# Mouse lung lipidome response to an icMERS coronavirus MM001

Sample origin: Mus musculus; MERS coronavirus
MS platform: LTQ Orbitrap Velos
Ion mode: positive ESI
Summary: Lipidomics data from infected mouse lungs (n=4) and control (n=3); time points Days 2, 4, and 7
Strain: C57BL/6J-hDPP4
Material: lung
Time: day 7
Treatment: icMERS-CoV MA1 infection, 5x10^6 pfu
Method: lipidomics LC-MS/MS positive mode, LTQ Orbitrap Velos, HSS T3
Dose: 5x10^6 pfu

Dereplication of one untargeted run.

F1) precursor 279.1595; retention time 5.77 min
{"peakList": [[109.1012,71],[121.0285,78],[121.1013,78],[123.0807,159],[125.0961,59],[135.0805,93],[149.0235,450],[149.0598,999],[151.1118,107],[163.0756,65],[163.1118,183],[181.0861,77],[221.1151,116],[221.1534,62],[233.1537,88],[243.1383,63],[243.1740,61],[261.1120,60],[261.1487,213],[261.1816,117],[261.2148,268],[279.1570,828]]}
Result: The ion is C16H23O4+.
Annotated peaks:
279.1570 precursor
261.1487 C16H21O3+ (H2O lost)
243.1383 C16H19O2+ (2 H2O lost)
233.1537 C15H21O2+ (CH2O2 lost)
221.1534 C14H21O2+ (C2H2O2 lost)
181.0861 C10H13O3+ (C6H10O lost)
163.1118 C11H15O+
163.0756 C10H11O2+
151.1118 C10H15O+
149.0598 C9H9O2+
149.0235 C8H5O3+
135.0805 C9H11O+
125.0961 C8H13O+
123.0807 C8H11O+
121.1013 C9H13+
121.0285 C7H5O2+
109.1012 C8H13+

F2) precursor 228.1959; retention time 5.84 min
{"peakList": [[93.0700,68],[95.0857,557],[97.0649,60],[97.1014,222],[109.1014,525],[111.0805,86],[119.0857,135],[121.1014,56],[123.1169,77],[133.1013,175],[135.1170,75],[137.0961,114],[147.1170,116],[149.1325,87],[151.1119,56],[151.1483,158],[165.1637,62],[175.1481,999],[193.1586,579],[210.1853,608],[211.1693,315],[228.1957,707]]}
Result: The ion is C13H26NO2+. Likely class: Fatty Acyls.
Annotated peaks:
228.1957 precursor
211.1693 C13H23O2+ (NH3 lost)
210.1853 C13H24NO+ (H2O lost)
193.1586 C13H21O+ (H2O + NH3 lost)
175.1481 C13H19+ (2 H2O + NH3 lost)
165.1637 C12H21+ (CH5NO2 lost)
151.1483 C11H19+ (C2H7NO2 lost)
151.1119 C10H15O+ (C3H11NO lost)
149.1325 C11H17+ (C2H9NO2 lost)
147.1170 C11H15+ (C2H11NO2 lost)
135.1170 C10H15+ (C3H11NO2 lost)
133.1013 C10H13+ (C3H13NO2 lost)
123.1169 C9H15+
121.1014 C9H13+
119.0857 C9H11+
111.0805 C7H11O+
109.1014 C8H13+
97.1014 C7H13+
97.0649 C6H9O+
95.0857 C7H11+
93.0700 C7H9+

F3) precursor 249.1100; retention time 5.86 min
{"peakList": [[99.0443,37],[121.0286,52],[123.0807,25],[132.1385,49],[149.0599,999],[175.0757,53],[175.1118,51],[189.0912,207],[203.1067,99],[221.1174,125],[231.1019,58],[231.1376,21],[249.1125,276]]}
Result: The ion is C14H17O4+.
Annotated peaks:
249.1125 precursor
231.1019 C14H15O3+ (H2O lost)
221.1174 C13H17O3+ (CO lost)
203.1067 C13H15O2+ (CH2O2 lost)
189.0912 C12H13O2+ (C2H4O2 lost)
175.1118 C12H15O+ (C2H2O3 lost)
175.0757 C11H11O2+ (C3H6O2 lost)
149.0599 C9H9O2+
121.0286 C7H5O2+

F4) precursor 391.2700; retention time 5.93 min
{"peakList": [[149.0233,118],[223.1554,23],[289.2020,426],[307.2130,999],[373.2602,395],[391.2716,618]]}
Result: C21H35N4O3+; most likely C21H34N4O3 as [M+H]+. No structure assigned.
Annotated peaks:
391.2716 precursor
373.2602 C21H33N4O2+ (H2O lost)
307.2130 C16H27N4O2+ (C5H8O lost)
289.2020 C16H25N4O+
149.0233 C8H5O3+
Ranked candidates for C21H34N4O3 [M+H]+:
CCCCC(=O)Nc1cc(NC(=O)CCCC)c(NC(=O)CCCC)cc1N (in silico) 0.13
CC(C)(C)C(=O)Nc1cc(NC(=O)C(C)(C)C)c(NC(=O)C(C)(C)C)cc1N (in silico) 0.05
other 0.82

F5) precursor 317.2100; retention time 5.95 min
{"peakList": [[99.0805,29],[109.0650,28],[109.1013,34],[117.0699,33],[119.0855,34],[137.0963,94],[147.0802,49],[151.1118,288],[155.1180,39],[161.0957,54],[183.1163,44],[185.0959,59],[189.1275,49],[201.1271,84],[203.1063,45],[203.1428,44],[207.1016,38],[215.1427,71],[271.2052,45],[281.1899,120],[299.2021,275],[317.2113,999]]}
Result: The ion is C20H29O3+.
Annotated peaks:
317.2113 precursor
299.2021 C20H27O2+ (H2O lost)
281.1899 C20H25O+ (2 H2O lost)
271.2052 C19H27O+ (CH2O2 lost)
215.1427 C15H19O+
207.1016 C12H15O3+
203.1428 C14H19O+
203.1063 C13H15O2+
201.1271 C14H17O+
189.1275 C13H17O+
185.0959 C13H13O+
183.1163 C14H15+
161.0957 C11H13O+
151.1118 C10H15O+
147.0802 C10H11O+
137.0963 C9H13O+
119.0855 C9H11+
117.0699 C9H9+
109.1013 C8H13+
109.0650 C7H9O+
99.0805 C6H11O+

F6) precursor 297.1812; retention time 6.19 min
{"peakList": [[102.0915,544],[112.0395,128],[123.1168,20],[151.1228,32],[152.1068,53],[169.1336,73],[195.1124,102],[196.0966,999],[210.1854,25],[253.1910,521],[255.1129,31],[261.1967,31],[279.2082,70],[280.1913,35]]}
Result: The ion is C15H25N2O4+.
Annotated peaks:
253.1910 C14H25N2O2+ (CO2 lost)
196.0966 C10H14NO3+
195.1124 C10H15N2O2+
169.1336 C9H17N2O+
152.1068 C9H14NO+
112.0395 C5H6NO2+
102.0915 C5H12NO+

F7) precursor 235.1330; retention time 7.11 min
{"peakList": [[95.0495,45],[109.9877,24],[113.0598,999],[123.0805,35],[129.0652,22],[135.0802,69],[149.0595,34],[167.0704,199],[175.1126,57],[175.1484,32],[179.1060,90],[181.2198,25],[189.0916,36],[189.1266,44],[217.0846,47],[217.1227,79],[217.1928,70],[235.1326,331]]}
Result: The ion is C14H19O3+.
Annotated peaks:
235.1326 precursor
217.1227 C14H17O2+ (H2O lost)
189.1266 C13H17O+ (CH2O2 lost)
179.1060 C11H15O2+ (C3H4O lost)
175.1126 C12H15O+ (C2H4O2 lost)
167.0704 C9H11O3+ (C5H8 lost)
135.0802 C9H11O+
113.0598 C6H9O2+
95.0495 C6H7O+

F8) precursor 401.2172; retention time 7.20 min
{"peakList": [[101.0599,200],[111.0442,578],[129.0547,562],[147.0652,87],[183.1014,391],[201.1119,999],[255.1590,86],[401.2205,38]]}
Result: The ion is C20H33O8+. Likely class: Carboxylic acids and derivatives.
Annotated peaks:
401.2205 precursor
255.1590 C14H23O4+
201.1119 C10H17O4+
183.1014 C10H15O3+
147.0652 C6H11O4+
129.0547 C6H9O3+
111.0442 C6H7O2+
101.0599 C5H9O2+

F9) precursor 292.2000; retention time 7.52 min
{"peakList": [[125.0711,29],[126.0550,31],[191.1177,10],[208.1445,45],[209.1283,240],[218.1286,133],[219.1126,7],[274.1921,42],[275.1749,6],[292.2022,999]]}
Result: C16H26N3O2+; most likely C16H25N3O2 as [M+H]+. No structure assigned. Likely class: Organonitrogen compounds.
Annotated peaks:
292.2022 precursor
274.1921 C16H24N3O+ (H2O lost)
218.1286 C12H16N3O+ (C4H10O lost)
209.1283 C11H17N2O2+ (C5H9N lost)
208.1445 C11H18N3O+ (C5H8O lost)
126.0550 C6H8NO2+
125.0711 C6H9N2O+

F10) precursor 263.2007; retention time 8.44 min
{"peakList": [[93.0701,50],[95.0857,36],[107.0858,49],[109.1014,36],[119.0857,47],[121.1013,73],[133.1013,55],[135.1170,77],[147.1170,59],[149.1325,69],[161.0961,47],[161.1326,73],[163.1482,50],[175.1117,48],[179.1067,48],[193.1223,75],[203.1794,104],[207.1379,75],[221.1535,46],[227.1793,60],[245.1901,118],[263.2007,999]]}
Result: The ion is C17H27O2+.
Annotated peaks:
263.2007 precursor
245.1901 C17H25O+ (H2O lost)
227.1793 C17H23+ (2 H2O lost)
221.1535 C14H21O2+ (C3H6 lost)
207.1379 C13H19O2+ (C4H8 lost)
203.1794 C15H23+ (C2H4O2 lost)
193.1223 C12H17O2+ (C5H10 lost)
179.1067 C11H15O2+ (C6H12 lost)
175.1117 C12H15O+ (C5H12O lost)
163.1482 C12H19+
161.1326 C12H17+
161.0961 C11H13O+
149.1325 C11H17+
147.1170 C11H15+
135.1170 C10H15+
133.1013 C10H13+
121.1013 C9H13+
119.0857 C9H11+
109.1014 C8H13+
107.0858 C8H11+
95.0857 C7H11+
93.0701 C7H9+

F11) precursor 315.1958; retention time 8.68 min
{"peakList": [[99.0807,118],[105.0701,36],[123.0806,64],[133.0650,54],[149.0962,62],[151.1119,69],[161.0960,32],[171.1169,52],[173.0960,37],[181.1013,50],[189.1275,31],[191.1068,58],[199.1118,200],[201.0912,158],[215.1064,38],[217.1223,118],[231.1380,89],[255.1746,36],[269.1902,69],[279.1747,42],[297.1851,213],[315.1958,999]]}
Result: The ion is C20H27O3+.
Annotated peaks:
315.1958 precursor
297.1851 C20H25O2+ (H2O lost)
279.1747 C20H23O+ (2 H2O lost)
269.1902 C19H25O+ (CH2O2 lost)
255.1746 C18H23O+ (C2H4O2 lost)
231.1380 C15H19O2+ (C5H8O lost)
217.1223 C14H17O2+ (C6H10O lost)
215.1064 C14H15O2+
201.0912 C13H13O2+
199.1118 C14H15O+
191.1068 C12H15O2+
189.1275 C13H17O+
181.1013 C14H13+
173.0960 C12H13O+
171.1169 C13H15+
161.0960 C11H13O+
151.1119 C10H15O+
149.0962 C10H13O+
133.0650 C9H9O+
123.0806 C8H11O+
105.0701 C8H9+
99.0807 C6H11O+

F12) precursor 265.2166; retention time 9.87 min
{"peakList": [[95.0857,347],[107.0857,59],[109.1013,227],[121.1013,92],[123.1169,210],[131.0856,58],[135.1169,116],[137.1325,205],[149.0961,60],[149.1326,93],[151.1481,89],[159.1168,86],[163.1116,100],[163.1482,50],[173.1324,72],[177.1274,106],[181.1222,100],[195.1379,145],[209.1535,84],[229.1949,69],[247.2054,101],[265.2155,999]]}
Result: The ion is C17H29O2+.
Annotated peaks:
265.2155 precursor
247.2054 C17H27O+ (H2O lost)
229.1949 C17H25+ (2 H2O lost)
209.1535 C13H21O2+ (C4H8 lost)
195.1379 C12H19O2+ (C5H10 lost)
181.1222 C11H17O2+ (C6H12 lost)
177.1274 C12H17O+ (C5H12O lost)
163.1482 C12H19+
163.1116 C11H15O+
151.1481 C11H19+
149.1326 C11H17+
149.0961 C10H13O+
137.1325 C10H17+
135.1169 C10H15+
131.0856 C10H11+
123.1169 C9H15+
121.1013 C9H13+
109.1013 C8H13+
107.0857 C8H11+
95.0857 C7H11+
